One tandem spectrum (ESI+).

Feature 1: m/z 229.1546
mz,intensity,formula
70.0644,999,C4H8N+
86.0963,161,C5H12N+
107.0497,97,C7H7O+
109.1010,116,C8H13+
143.0753,153,
158.1002,135,
168.9827,120,
183.0594,142,
211.0540,135,
229.1555,116,C11H21N2O3+ precursor
What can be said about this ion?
Ion C11H21N2O3+, likely [M+H]+ of C11H20N2O3; structure open. It comes off at 9.2 min.

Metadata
Species: Pseudomonas aeruginosa
Acquired on: timsTOF Pro
Method: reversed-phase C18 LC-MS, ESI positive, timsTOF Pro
Strain: isolate ESP067
Material: bacterial cell pellet
Extract: methanol
Medium: LB medium
Time: grown to OD600 about 2
Dataset: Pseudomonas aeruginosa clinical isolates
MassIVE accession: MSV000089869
